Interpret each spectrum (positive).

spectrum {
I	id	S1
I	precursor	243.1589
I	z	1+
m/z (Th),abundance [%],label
193.120,7,
179.142,3,
176.115,3,
175.110,14,
166.132,5,
165.127,39,C11H17O+ loss of C2H6O3
161.091,3,
158.103,3,
157.101,8,C12H13+ loss of CH10O4
151.111,5,C10H15O+ loss of C3H8O3
150.100,3,
149.124,3,
149.096,50,C10H13O+ loss of C3H10O3
148.120,8,
147.117,100,C11H15+ loss of C2H8O4
147.080,3,
145.100,7,
}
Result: C13H23O4+; most likely C13H22O4 as [M+H]+. No structure assigned. Eluted at 7.1 min.

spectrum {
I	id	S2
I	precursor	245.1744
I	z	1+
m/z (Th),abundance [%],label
175.090,5,
167.143,13,C11H19O+ loss of C2H6O3
159.116,35,C12H15+ loss of CH10O4
150.135,11,
149.132,100,C11H17+ loss of C2H8O4
148.119,6,
145.099,5,
}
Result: C13H25O4+; most likely C13H24O4 as [M+H]+. No structure assigned. Eluted at 8.3 min.
Possible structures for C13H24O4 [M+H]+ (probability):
12-methoxy-12-oxododecanoic acid, COC(=O)CCCCCCCCCCC(=O)O: 6%
Brassylic acid, O=C(O)CCCCCCCCCCCC(=O)O: 4%
other: 90%

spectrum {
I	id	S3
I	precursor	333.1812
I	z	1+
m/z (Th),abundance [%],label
237.129,3,
217.156,3,
211.134,3,
197.130,3,
195.177,3,
187.146,2,
171.115,3,
168.043,3,
167.104,2,
166.058,11,
165.054,100,C9H9O3+ (piece *C(=O)c1c(OC)cccc1OC)
163.110,4,
159.115,3,
157.100,4,
153.125,2,
151.010,2,
150.030,10,C8H6O3+•
149.096,4,C10H13O+
147.117,3,
147.083,3,
}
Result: Best structure, with high confidence: Isoxaben, CCC(C)(CC)c1cc(NC(=O)c2c(OC)cccc2OC)on1 (C18H24N2O4, [M+H]+). Eluted at 8.6 min.
Possible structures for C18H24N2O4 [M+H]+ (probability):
Isoxaben, CCC(C)(CC)c1cc(NC(=O)c2c(OC)cccc2OC)on1: 95%
other: 5%

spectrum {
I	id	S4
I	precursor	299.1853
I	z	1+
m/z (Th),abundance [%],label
250.156,3,
249.148,20,C15H21O3+ loss of CH6O2
227.114,3,
221.155,2,
211.099,7,
209.145,3,
208.141,13,
207.137,100,C13H19O2+ loss of C3H8O3
207.083,2,
197.134,2,
193.086,2,
190.128,3,
189.128,7,C13H17O+
179.143,12,C12H19O+
171.115,3,
169.102,3,
166.130,3,
166.090,4,
165.127,47,C11H17O+
165.090,16,C10H13O2+
164.118,4,
163.112,6,C11H15O+
161.131,9,
157.101,4,
153.053,3,
151.111,3,
151.075,18,C9H11O2+
149.095,7,C10H13O+
147.116,13,C11H15+
}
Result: C16H27O5+; most likely C16H26O5 as [M+H]+. No structure assigned. Eluted at 8.4 min.
Possible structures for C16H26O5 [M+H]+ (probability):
Artemether, COC1OC2OC3(C)CCC4C(C)CCC(C1C)C24OO3: 30%
CCCCC(OC)C1(O)C(C)=C(C)C(=O)C1CC(=O)OC: 4%
CCCCC1=CC2OC(C)(OC)C(C)(OC)OC2CC1=O: 3%
other: 63%

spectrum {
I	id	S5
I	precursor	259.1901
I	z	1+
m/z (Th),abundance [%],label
187.110,3,
177.128,4,
168.150,2,
167.142,17,C11H19O+ loss of C3H8O3
161.094,2,
160.122,3,
159.117,17,C12H15+
157.102,4,
151.111,3,
150.136,12,
149.132,100,C11H17+
149.095,4,
}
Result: C14H27O4+; most likely C14H26O4 as [M+H]+. No structure assigned. Likely class: Fatty Acyls. Eluted at 9.6 min.

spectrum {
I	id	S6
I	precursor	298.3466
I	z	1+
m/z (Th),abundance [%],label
298.346,100,C20H44N+ precursor
187.224,3,
186.221,33,C12H28N+
184.205,3,C12H26N+
159.193,4,
158.190,39,C10H24N+
156.174,3,C10H22N+
}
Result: The ion is C20H44N+. Eluted at 9.2 min.

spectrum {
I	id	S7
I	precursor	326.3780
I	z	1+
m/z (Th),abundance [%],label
326.378,100,C22H48N+ precursor
249.124,1,
209.189,3,
193.120,1,
191.180,2,
188.224,1,
187.224,6,
186.221,33,C12H28N+
185.208,1,
184.205,3,C12H26N+
179.107,1,
175.111,2,
173.136,1,
159.115,1,
157.100,2,
151.112,1,
147.116,3,
}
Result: [M]+ of C22H48N: Didecyl-dimethylammonium, CCCCCCCCCC[N+](C)(C)CCCCCCCCCC, or an isomer much like it. Eluted at 9.7 min.
Possible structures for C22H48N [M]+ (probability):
Didecyl-dimethylammonium, CCCCCCCCCC[N+](C)(C)CCCCCCCCCC: 43%
other: 57%

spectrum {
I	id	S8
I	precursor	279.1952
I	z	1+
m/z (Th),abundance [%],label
220.177,4,
219.174,20,C15H23O+ loss of C2H4O2
202.166,4,
201.163,17,C15H21+ loss of C2H6O3
191.106,14,C12H15O2+ loss of C5H12O
187.148,3,
179.106,7,C11H15O2+
177.091,3,
175.112,4,
173.131,5,C13H17+
173.095,5,
172.124,4,
164.114,4,
163.111,17,C11H15O+
163.075,5,C10H11O2+
162.098,4,
161.131,5,C12H17+
161.095,18,C11H13O+
160.120,4,
159.116,53,C12H15+
159.080,3,
157.102,4,
156.094,4,
149.132,5,C11H17+
149.094,8,
147.116,14,C11H15+
147.080,6,C10H11O+
146.104,12,
145.100,100,C11H13+
145.066,8,
}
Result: The ion is C17H27O3+. Eluted at 9.5 min.

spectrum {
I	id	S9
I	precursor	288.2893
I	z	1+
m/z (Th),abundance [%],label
288.289,100,C17H38NO2+ precursor
271.282,8,
270.279,43,C17H36NO+ loss of H2O
245.265,1,
244.263,8,C15H34NO+ loss of C2H4O
226.252,3,C15H32N+ loss of C2H6O2
177.126,1,
159.117,2,
149.132,1,
}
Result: The ion is C17H38NO2+. Eluted at 8.0 min.
Possible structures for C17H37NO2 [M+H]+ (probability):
1-[1-hydroxyethyl(tridecyl)amino]ethanol, CCCCCCCCCCCCCN(C(C)O)C(C)O: 34%
other: 66%

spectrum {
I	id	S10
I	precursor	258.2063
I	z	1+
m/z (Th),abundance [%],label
226.180,5,C13H24NO2+ loss of CH4O
209.152,4,C13H21O2+ loss of CH7NO
198.183,5,
183.080,5,
181.176,11,
181.158,24,C12H21O+ loss of C2H7NO2
180.174,97,C12H22N+ loss of C2H6O3
174.137,5,
173.132,30,C13H17+ loss of CH11NO3
163.148,100,C12H19+ loss of C2H9NO3
161.134,6,
157.182,5,
157.098,7,
156.175,28,C10H22N+
149.132,9,C11H17+
148.113,5,
147.117,21,C11H15+
145.101,34,C11H13+
}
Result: C14H28NO3+; most likely C14H27NO3 as [M+H]+. No structure assigned. Eluted at 7.8 min.

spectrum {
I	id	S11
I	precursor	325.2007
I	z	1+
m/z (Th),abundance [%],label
237.112,6,C13H17O4+ loss of C5H12O
219.099,4,
210.120,17,
209.116,100,C12H17O3+
192.109,3,
191.107,13,C12H15O2+
181.123,7,C11H17O2+
181.049,5,C9H9O4+
163.111,5,C11H15O+
154.057,2,
153.054,21,C8H9O3+
149.095,3,
}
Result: C18H29O5+; most likely C18H28O5 as [M+H]+. No structure assigned. Eluted at 9.1 min.

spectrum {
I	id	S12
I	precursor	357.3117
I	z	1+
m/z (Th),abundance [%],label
241.235,16,
240.232,100,C15H30NO+
183.173,12,C12H23O+
}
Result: The ion is C20H41N2O3+. Eluted at 7.7 min.
Possible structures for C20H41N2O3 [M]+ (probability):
CCCCCCCCCCCC(=O)NCCC[N+](C)(C)CC(=O)OC: 12%
other: 88%

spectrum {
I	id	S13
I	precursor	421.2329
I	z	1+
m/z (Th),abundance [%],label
421.230,33,C18H39NaO7P+ precursor
322.144,5,
321.144,54,C12H27NaO6P+
222.058,5,
221.054,53,C6H15NaO5P+
207.115,4,
203.043,19,C6H13NaO4P+
189.126,4,
164.991,15,C2H7NaO5P+
149.024,5,
146.981,100,C2H5NaO4P+
145.099,4,
144.888,4,
}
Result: C18H39NaO7P+; most likely C18H39O7P as [M+Na]+. No structure assigned. Eluted at 9.6 min.
Possible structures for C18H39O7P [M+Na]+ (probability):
Tri(butoxyethyl)phosphate, CCCCOCCOP(=O)(OCCOCCCC)OCCOCCCC: 17%
other: 83%

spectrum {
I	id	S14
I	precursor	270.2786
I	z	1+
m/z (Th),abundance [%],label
270.278,22,C17H36NO+ precursor
256.146,4,
242.127,2,
241.122,24,
201.092,5,
173.059,4,
171.080,4,
167.085,3,
159.157,10,
158.153,100,C9H20NO+
158.127,3,
155.082,2,
145.101,2,
}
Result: The ion is C17H36NO+. Eluted at 10.1 min.

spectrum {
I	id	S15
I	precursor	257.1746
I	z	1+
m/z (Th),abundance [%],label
208.139,5,
190.128,7,
189.126,38,C13H17O+ loss of CH8O3
179.142,17,C12H19O+ loss of C2H6O3
172.119,10,
171.116,82,C13H15+ loss of CH10O4
169.102,6,C13H13+ loss of CH12O4
167.137,5,
165.127,18,C11H17O+ loss of C3H8O3
163.113,13,
161.132,100,C12H17+ loss of C2H8O4
161.096,11,C11H13O+ loss of C3H12O3
159.117,8,C12H15+ loss of C2H10O4
157.101,5,C12H13+
156.091,8,
151.136,5,
151.112,5,C10H15O+
148.120,14,
147.116,52,C11H15+
147.081,21,
145.101,52,C11H13+
}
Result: C14H25O4+; most likely C14H24O4 as [M+H]+. No structure assigned. Eluted at 8.3 min.

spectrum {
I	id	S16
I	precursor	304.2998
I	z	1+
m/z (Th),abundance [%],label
304.299,11,C21H38N+ precursor
213.240,13,
212.237,100,C14H30N+ loss of C7H8
185.132,2,
}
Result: [M]+ of C21H38N: Benzododecinium, CCCCCCCCCCCC[N+](C)(C)Cc1ccccc1, or an isomer much like it. Eluted at 8.9 min.
Possible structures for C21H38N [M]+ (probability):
Benzododecinium, CCCCCCCCCCCC[N+](C)(C)Cc1ccccc1: 94%
other: 6%

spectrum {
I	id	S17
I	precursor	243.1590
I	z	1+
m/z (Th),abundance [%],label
176.115,5,
175.111,40,C12H15O+ loss of CH8O3
171.119,3,
165.128,17,
158.105,7,
157.100,62,C12H13+ loss of CH10O4
149.095,15,C10H13O+ loss of C3H10O3
148.120,7,
147.116,100,C11H15+ loss of C2H8O4
147.079,13,
147.045,3,
145.101,4,C11H13+ loss of C2H10O4
}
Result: C13H23O4+; most likely C13H22O4 as [M+H]+. No structure assigned. Eluted at 7.6 min.

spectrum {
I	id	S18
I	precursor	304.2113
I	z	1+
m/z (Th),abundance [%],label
241.142,10,C13H21O4+ loss of C2H9NO
223.132,14,C13H19O3+ loss of C2H11NO2
205.122,8,C13H17O2+ loss of C2H13NO3
203.179,4,
196.142,10,
195.138,42,C12H19O2+
187.111,19,C13H15O+
179.106,4,
178.130,5,
177.126,22,C12H17O+
171.117,5,C13H15+
169.100,9,
168.147,12,
167.143,100,C11H19O+
163.112,8,C11H15O+
161.130,7,
161.097,5,
160.119,5,
159.117,28,C12H15+
157.064,3,
153.128,12,C10H17O+
150.134,10,
149.132,52,C11H17+
149.094,5,
147.115,7,C11H15+
146.102,6,
145.099,26,
}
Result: C15H30NO5+; most likely C15H26O5 as [M+NH4]+. No structure assigned. Eluted at 8.5 min.

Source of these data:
Source given for the study: 33858
MS platform: maXis
Preparation in this study: Seawater DOM extracted on PPL cartridges, mixed with Synechococcus extract at set ratios, dried, redissolved in 200 uL 50% methanol; C18 UHPLC, water/acetonitrile 0.1% formic acid gradient, positive mode DDA on maXis.
Material: seawater DOM extract only
Extract: PPL solid phase extract in 50% methanol
Method: positive mode, MS2, maXis
Data set: DOM LCMS Interlab Ring Trial - Lab 10
Accession: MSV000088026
